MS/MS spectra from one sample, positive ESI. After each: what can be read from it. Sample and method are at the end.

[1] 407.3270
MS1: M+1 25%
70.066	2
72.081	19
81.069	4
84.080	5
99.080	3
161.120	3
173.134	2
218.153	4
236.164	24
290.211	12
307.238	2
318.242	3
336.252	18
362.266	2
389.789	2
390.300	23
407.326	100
Composition C24H43N2O3+; not identified further. Confidence 0.99. Retention time: 8.7 min. CE 32.
Peaks: 407.326 precursor; 390.300 C24H40NO3+ (loss of NH3); 318.242 C20H32NO2+ (loss of C4H11NO); 307.238 C18H31N2O2+; 290.211 C18H28NO2+; 236.164 C14H22NO2+; 218.153 C14H20NO+; 173.134 C13H17+; 161.120 C11H15N+•; 99.080 C6H11O+; 84.080 C5H10N+; 81.069 C6H9+; 72.081 C4H10N+; 70.066 C4H8N+

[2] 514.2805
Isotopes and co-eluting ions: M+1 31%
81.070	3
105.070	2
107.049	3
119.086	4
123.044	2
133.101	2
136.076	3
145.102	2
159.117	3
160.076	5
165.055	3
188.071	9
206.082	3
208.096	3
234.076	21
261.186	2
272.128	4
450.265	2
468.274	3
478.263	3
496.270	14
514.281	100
Best ion formula, uncertain: C29H40NO7+. Confidence 0.77. Retention time: 8.7 min. CE 32.
Peaks: 514.281 precursor; 496.270 C29H38NO6+ (loss of H2O); 468.274 C28H38NO5+ (loss of CH2O2); 450.265 C28H36NO4+ (loss of CH2O2 + H2O); 272.128 C16H18NO3+; 234.076 C12H12NO4+; 208.096 C11H14NO3+; 206.082 C11H12NO3+; 188.071 C11H10NO2+; 165.055 C9H9O3+; 160.076 C10H10NO+; 159.117 C12H15+; 145.102 C11H13+; 136.076 C8H10NO+; 133.101 C10H13+; 123.044 C7H7O2+; 119.086 C9H11+; 107.049 C7H7O+; 105.070 C8H9+; 81.070 C6H9+

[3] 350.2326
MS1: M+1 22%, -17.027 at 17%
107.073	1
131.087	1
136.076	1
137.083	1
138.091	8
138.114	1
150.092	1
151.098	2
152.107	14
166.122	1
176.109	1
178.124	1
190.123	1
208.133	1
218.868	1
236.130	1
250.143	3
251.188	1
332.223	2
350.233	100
Composition C20H32NO4+; not identified further. Confidence 0.99. Retention time: 8.8 min. CE 32.
Peaks: 350.233 precursor; 332.223 C20H30NO3+ (loss of H2O); 208.133 C12H18NO2+; 190.123 C12H16NO+; 166.122 C10H16NO+; 152.107 C9H14NO+; 151.098 C9H13NO+•; 150.092 C9H12NO+; 138.091 C8H12NO+; 136.076 C8H10NO+; 131.087 C10H11+

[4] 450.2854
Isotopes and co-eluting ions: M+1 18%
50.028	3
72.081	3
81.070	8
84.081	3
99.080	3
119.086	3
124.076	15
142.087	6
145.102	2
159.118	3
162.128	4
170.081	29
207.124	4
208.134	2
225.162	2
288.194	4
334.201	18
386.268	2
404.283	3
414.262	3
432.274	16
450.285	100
Composition C25H40NO6+; not identified further. Confidence 0.98. Retention time: 8.8 min. CE 32.
Peaks: 450.285 precursor; 432.274 C25H38NO5+ (loss of H2O); 334.201 C19H28NO4+; 208.134 C12H18NO2+; 170.081 C8H12NO3+; 162.128 C11H16N+; 159.118 C12H15+; 145.102 C11H13+; 142.087 C7H12NO2+; 124.076 C7H10NO+; 119.086 C9H11+; 99.080 C6H11O+; 84.081 C5H10N+; 81.070 C6H9+; 72.081 C4H10N+

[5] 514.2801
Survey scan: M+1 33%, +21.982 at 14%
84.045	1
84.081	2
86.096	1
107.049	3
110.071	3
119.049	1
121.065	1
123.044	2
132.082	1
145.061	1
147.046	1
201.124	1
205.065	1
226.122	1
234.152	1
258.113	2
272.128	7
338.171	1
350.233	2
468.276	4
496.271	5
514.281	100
Composition C29H40NO7+; not identified further. Confidence 0.93. Retention time: 8.8 min. CE 32.
Peaks: 514.281 precursor; 496.271 C29H38NO6+ (loss of H2O); 468.276 C28H38NO5+ (loss of CH2O2); 350.233 C20H32NO4+; 272.128 C16H18NO3+; 258.113 C15H16NO3+; 226.122 C15H16NO+; 205.065 C15H9O+; 123.044 C7H7O2+; 121.065 C8H9O+; 119.049 C8H7O+; 107.049 C7H7O+; 86.096 C5H12N+; 84.081 C5H10N+; 84.045 C4H6NO+

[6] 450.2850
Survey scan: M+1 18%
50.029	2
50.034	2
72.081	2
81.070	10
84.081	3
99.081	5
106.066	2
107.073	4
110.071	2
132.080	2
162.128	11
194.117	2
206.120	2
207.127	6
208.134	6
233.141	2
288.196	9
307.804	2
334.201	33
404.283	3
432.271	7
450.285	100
Best ion formula, uncertain: C25H40NO6+. Confidence 0.83. Retention time: 8.8 min. CE 32.
Peaks: 450.285 precursor; 334.201 C19H28NO4+; 288.196 C18H26NO2+; 208.134 C12H18NO2+; 194.117 C11H16NO2+; 162.128 C11H16N+; 132.080 C9H10N+; 107.073 C7H9N+•; 106.066 C7H8N+; 99.081 C6H11O+; 84.081 C5H10N+; 81.070 C6H9+; 72.081 C4H10N+

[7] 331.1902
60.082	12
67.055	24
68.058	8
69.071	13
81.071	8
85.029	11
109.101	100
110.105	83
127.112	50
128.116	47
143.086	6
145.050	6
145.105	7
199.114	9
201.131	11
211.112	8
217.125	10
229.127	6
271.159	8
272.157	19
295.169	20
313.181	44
Composition C20H27O4+; not identified further. Confidence 0.98. Retention time: 8.8 min. CE 32.
Peaks: 313.181 C20H25O3+ (loss of H2O); 295.169 C20H23O2+ (loss of 2 H2O); 211.112 C15H15O+; 145.050 C6H9O4+; 143.086 C11H11+; 127.112 C8H15O+; 109.101 C8H13+; 85.029 C4H5O2+; 81.071 C6H9+; 69.071 C5H9+; 67.055 C5H7+

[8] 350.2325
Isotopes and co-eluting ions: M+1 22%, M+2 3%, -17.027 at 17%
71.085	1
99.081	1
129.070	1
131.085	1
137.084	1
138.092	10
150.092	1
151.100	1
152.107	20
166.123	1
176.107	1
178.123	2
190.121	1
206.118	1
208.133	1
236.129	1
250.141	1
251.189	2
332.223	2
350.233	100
Composition C20H32NO4+; not identified further. Confidence 0.99. Retention time: 8.8 min. CE 32.
Peaks: 350.233 precursor; 332.223 C20H30NO3+ (loss of H2O); 236.129 C13H18NO3+; 208.133 C12H18NO2+; 178.123 C11H16NO+; 176.107 C11H14NO+; 166.123 C10H16NO+; 152.107 C9H14NO+; 138.092 C8H12NO+

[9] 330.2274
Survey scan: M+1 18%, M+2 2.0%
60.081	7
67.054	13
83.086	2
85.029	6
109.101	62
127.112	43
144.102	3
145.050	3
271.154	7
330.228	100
Ion C17H32NO5+, likely [M+H]+ of C17H31NO5; structure open. Confidence 0.90. Retention time: 8.9 min. CE 32.
Peaks: 330.228 precursor; 271.154 C14H23O5+ (loss of C3H9N); 145.050 C6H9O4+; 144.102 C7H14NO2+; 127.112 C8H15O+; 109.101 C8H13+; 85.029 C4H5O2+; 67.054 C5H7+; 60.081 C3H10N+

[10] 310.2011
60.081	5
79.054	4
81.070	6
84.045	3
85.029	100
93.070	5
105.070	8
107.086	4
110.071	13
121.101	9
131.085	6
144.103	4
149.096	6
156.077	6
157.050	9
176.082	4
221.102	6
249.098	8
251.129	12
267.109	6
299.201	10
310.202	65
Composition C17H28NO4+; not identified further. Confidence 0.98. Retention time: 8.9 min. CE 32.
Peaks: 310.202 precursor; 251.129 C14H19O4+ (loss of C3H9N); 157.050 C7H9O4+; 149.096 C10H13O+; 131.085 C10H11+; 121.101 C9H13+; 105.070 C8H9+; 93.070 C7H9+; 85.029 C4H5O2+; 81.070 C6H9+; 60.081 C3H10N+

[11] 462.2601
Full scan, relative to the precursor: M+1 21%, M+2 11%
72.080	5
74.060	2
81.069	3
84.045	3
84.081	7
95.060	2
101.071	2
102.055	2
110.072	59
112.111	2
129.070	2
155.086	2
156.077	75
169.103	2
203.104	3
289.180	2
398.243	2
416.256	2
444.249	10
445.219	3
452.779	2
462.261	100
Best ion formula, uncertain: C24H36N3O6+. Confidence 0.68. Retention time: 8.9 min. CE 32.
Peaks: 462.261 precursor; 444.249 C24H34N3O5+ (loss of H2O); 203.104 C8H15N2O4+; 156.077 C6H10N3O2+; 110.072 C5H8N3+; 84.081 C5H10N+; 84.045 C4H6NO+; 72.080 C4H10N+

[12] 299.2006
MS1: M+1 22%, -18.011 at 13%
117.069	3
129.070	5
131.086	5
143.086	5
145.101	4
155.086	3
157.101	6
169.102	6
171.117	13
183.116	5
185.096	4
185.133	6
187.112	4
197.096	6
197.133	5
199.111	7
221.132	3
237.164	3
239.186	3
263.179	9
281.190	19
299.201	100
Composition C20H27O2+; not identified further. Confidence 1.00. Retention time: 8.9 min. CE 32.
Peaks: 299.201 precursor; 281.190 C20H25O+ (loss of H2O); 263.179 C20H23+ (loss of 2 H2O); 237.164 C18H21+ (loss of C2H6O2); 221.132 C17H17+ (loss of C3H10O2); 199.111 C14H15O+; 197.133 C15H17+; 197.096 C14H13O+; 187.112 C13H15O+; 185.133 C14H17+; 185.096 C13H13O+; 183.116 C14H15+; 171.117 C13H15+; 169.102 C13H13+; 157.101 C12H13+; 155.086 C12H11+; 145.101 C11H13+; 143.086 C11H11+; 131.086 C10H11+; 129.070 C10H9+; 117.069 C9H9+

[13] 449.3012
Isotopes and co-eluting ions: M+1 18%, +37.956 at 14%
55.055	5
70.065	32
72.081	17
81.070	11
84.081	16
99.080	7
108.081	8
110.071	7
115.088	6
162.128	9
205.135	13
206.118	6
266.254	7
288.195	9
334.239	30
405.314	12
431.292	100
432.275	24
Composition C25H41N2O5+; not identified further. Confidence 0.99. Retention time: 8.9 min. CE 32.
Peaks: 432.275 C25H38NO5+ (loss of NH3); 431.292 C25H39N2O4+ (loss of H2O); 334.239 C20H32NO3+; 288.195 C18H26NO2+; 206.118 C12H16NO2+; 162.128 C11H16N+; 115.088 C5H11N2O+; 108.081 C7H10N+; 99.080 C6H11O+; 84.081 C5H10N+; 81.070 C6H9+; 72.081 C4H10N+; 70.065 C4H8N+; 55.055 C4H7+

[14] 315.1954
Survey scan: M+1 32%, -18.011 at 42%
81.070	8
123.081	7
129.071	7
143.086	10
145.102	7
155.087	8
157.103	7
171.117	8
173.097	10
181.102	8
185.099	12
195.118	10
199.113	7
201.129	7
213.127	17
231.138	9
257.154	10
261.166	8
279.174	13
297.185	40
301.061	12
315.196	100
Composition C20H27O3+; not identified further. Confidence 1.00. Retention time: 8.9 min. CE 32.
Peaks: 315.196 precursor; 297.185 C20H25O2+ (loss of H2O); 279.174 C20H23O+ (loss of 2 H2O); 257.154 C17H21O2+ (loss of C3H6O); 231.138 C15H19O2+ (loss of C5H8O); 213.127 C15H17O+; 195.118 C15H15+; 173.097 C12H13O+; 171.117 C13H15+; 145.102 C11H13+; 143.086 C11H11+; 129.071 C10H9+; 123.081 C8H11O+; 81.070 C6H9+
Possible structures for C20H28O4 [M+H-H2O]+ (probability): 0.15 PGB3 (LMFA03010141), CCC=CCC(O)C=CC1=C(CC=CCCCC(=O)O)C(=O)CC1; 0.85 other

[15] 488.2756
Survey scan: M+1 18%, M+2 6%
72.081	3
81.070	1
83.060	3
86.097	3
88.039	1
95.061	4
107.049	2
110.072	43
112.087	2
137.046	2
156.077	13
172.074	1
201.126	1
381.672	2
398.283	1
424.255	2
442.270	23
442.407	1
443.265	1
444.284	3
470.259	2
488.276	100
Best ion formula, uncertain: C26H38N3O6+. Confidence 0.66. Retention time: 9.0 min. CE 32.
Peaks: 488.276 precursor; 442.270 C25H36N3O4+ (loss of CH2O2); 156.077 C6H10N3O2+; 112.087 C5H10N3+; 110.072 C5H8N3+; 95.061 C5H7N2+; 86.097 C5H12N+; 83.060 C4H7N2+; 72.081 C4H10N+

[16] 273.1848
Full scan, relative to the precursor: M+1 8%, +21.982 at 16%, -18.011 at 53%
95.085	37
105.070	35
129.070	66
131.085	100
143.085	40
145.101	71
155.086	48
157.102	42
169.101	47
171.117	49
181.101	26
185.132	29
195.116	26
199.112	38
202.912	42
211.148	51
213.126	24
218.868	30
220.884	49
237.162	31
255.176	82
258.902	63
Composition C18H25O2+; not identified further. Confidence 1.00. Retention time: 9.0 min. CE 32.
Peaks: 211.148 C16H19+ (loss of C2H6O2); 199.112 C14H15O+ (loss of C4H10O); 185.132 C14H17+ (loss of C4H8O2); 171.117 C13H15+; 169.101 C13H13+; 155.086 C12H11+; 145.101 C11H13+; 143.085 C11H11+; 131.085 C10H11+; 129.070 C10H9+; 105.070 C8H9+; 95.085 C7H11+

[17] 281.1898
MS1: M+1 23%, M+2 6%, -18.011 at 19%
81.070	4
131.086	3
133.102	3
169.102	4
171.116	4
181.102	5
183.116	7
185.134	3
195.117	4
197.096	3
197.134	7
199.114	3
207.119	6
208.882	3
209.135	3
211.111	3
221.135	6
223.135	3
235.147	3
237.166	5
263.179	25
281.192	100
Composition C20H25O+; not identified further. Possibly formed in the source. Confidence 0.96. Retention time: 9.0 min. CE 32.
Peaks: 281.192 precursor; 263.179 C20H23+ (loss of H2O); 197.096 C14H13O+ (loss of C6H12); 195.117 C15H15+ (loss of C5H10O); 185.134 C14H17+ (loss of C6H8O); 171.116 C13H15+; 169.102 C13H13+; 133.102 C10H13+; 131.086 C10H11+; 81.070 C6H9+

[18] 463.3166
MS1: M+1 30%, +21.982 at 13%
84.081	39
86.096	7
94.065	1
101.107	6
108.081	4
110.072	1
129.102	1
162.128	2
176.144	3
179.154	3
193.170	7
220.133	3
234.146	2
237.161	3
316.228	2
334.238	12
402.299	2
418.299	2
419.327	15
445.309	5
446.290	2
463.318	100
Best ion formula, uncertain: C26H43N2O5+. Confidence 0.83. Retention time: 9.0 min. CE 32.
Peaks: 463.318 precursor; 446.290 C26H40NO5+ (loss of NH3); 419.327 C25H43N2O3+ (loss of CO2); 334.238 C20H32NO3+; 316.228 C20H30NO2+; 220.133 C13H18NO2+; 193.170 C12H21N2+; 179.154 C11H19N2+; 176.144 C12H18N+; 162.128 C11H16N+; 108.081 C7H10N+; 101.107 C5H13N2+; 86.096 C5H12N+; 84.081 C5H10N+

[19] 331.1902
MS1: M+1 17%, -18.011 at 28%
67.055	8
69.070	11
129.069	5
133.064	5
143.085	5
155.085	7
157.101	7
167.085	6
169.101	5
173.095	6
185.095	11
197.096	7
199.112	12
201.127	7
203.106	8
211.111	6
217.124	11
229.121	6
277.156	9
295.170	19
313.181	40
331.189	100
Composition C20H27O4+; not identified further. Confidence 1.00. Retention time: 9.0 min. CE 32.
Peaks: 331.189 precursor; 313.181 C20H25O3+ (loss of H2O); 295.170 C20H23O2+ (loss of 2 H2O); 217.124 C14H17O2+; 201.127 C14H17O+; 199.112 C14H15O+; 197.096 C14H13O+; 169.101 C13H13+; 167.085 C13H11+; 157.101 C12H13+; 155.085 C12H11+; 143.085 C11H11+; 129.069 C10H9+; 69.070 C5H9+; 67.055 C5H7+

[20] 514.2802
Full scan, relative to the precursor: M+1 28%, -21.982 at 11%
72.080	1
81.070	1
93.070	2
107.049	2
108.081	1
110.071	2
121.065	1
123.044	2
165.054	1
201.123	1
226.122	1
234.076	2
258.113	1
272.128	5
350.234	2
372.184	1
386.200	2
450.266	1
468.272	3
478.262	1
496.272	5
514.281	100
Composition C29H40NO7+; not identified further. Confidence 0.93. Retention time: 9.0 min. CE 32.
Peaks: 514.281 precursor; 496.272 C29H38NO6+ (loss of H2O); 350.234 C20H32NO4+; 272.128 C16H18NO3+; 258.113 C15H16NO3+; 234.076 C12H12NO4+; 123.044 C7H7O2+; 121.065 C8H9O+; 108.081 C7H10N+; 107.049 C7H7O+; 93.070 C7H9+; 81.070 C6H9+; 72.080 C4H10N+

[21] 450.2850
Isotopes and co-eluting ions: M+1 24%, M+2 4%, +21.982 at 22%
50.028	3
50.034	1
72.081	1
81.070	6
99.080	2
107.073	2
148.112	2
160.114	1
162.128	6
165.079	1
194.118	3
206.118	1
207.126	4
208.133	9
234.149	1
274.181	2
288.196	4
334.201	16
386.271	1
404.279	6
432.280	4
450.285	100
Composition C25H40NO6+; not identified further. Confidence 0.96. Retention time: 9.0 min. CE 32.
Peaks: 450.285 precursor; 404.279 C24H38NO4+ (loss of CH2O2); 386.271 C24H36NO3+ (loss of CH2O2 + H2O); 334.201 C19H28NO4+; 288.196 C18H26NO2+; 274.181 C17H24NO2+; 234.149 C14H20NO2+; 208.133 C12H18NO2+; 207.126 C12H17NO2+•; 206.118 C12H16NO2+; 194.118 C11H16NO2+; 162.128 C11H16N+; 148.112 C10H14N+; 107.073 C7H9N+•; 99.080 C6H11O+; 81.070 C6H9+; 72.081 C4H10N+

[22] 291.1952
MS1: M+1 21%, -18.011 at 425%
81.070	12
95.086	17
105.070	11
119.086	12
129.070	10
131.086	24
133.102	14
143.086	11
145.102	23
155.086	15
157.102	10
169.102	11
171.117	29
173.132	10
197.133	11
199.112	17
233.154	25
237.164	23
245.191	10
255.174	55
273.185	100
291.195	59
Composition C18H27O3+; not identified further. Confidence 1.00. Retention time: 9.0 min. CE 32.
Peaks: 291.195 precursor; 273.185 C18H25O2+ (loss of H2O); 255.174 C18H23O+ (loss of 2 H2O); 237.164 C18H21+ (loss of 3 H2O); 233.154 C15H21O2+ (loss of C3H6O); 197.133 C15H17+ (loss of C3H10O3); 171.117 C13H15+; 157.102 C12H13+; 155.086 C12H11+; 145.102 C11H13+; 143.086 C11H11+; 133.102 C10H13+; 131.086 C10H11+; 129.070 C10H9+; 119.086 C9H11+; 105.070 C8H9+; 95.086 C7H11+; 81.070 C6H9+
Possible structures for C18H26O3 [M+H]+ (probability): 0.14 Ecklonialactone A, CCC1OC(=O)CCCCC=CCC=CC2C1CC1OC12; 0.86 other

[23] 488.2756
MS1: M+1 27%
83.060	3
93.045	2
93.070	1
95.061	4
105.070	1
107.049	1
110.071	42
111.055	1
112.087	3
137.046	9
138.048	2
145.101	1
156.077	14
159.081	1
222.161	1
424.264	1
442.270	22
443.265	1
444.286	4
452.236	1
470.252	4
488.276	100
Ion C26H38N3O6+; neutral C26H37N3O6, RDBE 10; structure open. Retention time: 9.1 min. CE 32.
Peaks: 488.276 precursor; 444.286 C25H38N3O4+ (loss of CO2); 442.270 C25H36N3O4+ (loss of CH2O2); 156.077 C6H10N3O2+; 112.087 C5H10N3+; 110.071 C5H8N3+; 95.061 C5H7N2+; 83.060 C4H7N2+

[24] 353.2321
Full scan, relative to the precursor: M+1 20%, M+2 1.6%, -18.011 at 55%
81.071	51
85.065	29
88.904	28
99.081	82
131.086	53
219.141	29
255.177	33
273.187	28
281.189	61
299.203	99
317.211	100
Composition C20H33O5+; not identified further. Confidence 1.00. Retention time: 9.1 min. CE 32.
Peaks: 317.211 C20H29O3+ (loss of 2 H2O); 131.086 C10H11+; 99.081 C6H11O+; 85.065 C5H9O+; 81.071 C6H9+
Possible structures (probability): 0.30 15-keto Prostaglandin E1, CCCCCC(=O)C=CC1C(O)CC(=O)C1CCCCCCC(=O)O as [M+H]+; 0.09 CCCCCC(O)C=CC1C(O)CC2COC(=CCCCC(=O)O)C21 as [M+H]+; 0.04 19R-Hydroxy-PGE1, CC(O)CCCC(O)C=CC1C(O)CC(=O)C1CCCCCCC(=O)O as [M+H-H2O]+; 0.03 20-hydroxy-PGF2alpha (LMFA03010029), O=C(O)CCCC=CCC1C(O)CC(O)C1C=CC(O)CCCCCO as [M+H-H2O]+; 0.54 other

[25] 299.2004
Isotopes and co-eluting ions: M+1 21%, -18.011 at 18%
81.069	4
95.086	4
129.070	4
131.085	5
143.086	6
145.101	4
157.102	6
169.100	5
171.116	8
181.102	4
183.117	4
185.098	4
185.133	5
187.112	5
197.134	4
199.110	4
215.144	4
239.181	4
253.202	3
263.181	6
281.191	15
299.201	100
Composition C20H27O2+; not identified further. Confidence 1.00. Retention time: 9.1 min. CE 32.
Peaks: 299.201 precursor; 281.191 C20H25O+ (loss of H2O); 215.144 C15H19O+ (loss of C5H8O); 187.112 C13H15O+; 185.133 C14H17+; 183.117 C14H15+; 181.102 C14H13+; 171.116 C13H15+; 169.100 C13H13+; 157.102 C12H13+; 145.101 C11H13+; 143.086 C11H11+; 131.085 C10H11+; 129.070 C10H9+; 95.086 C7H11+; 81.069 C6H9+

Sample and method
Source: Homo sapiens
Instrument: Thermo Q Exactive HF-X Orbitrap
Clinical group: low semen quality
Material: seminal plasma
Birth outcome: Live birth
Sample: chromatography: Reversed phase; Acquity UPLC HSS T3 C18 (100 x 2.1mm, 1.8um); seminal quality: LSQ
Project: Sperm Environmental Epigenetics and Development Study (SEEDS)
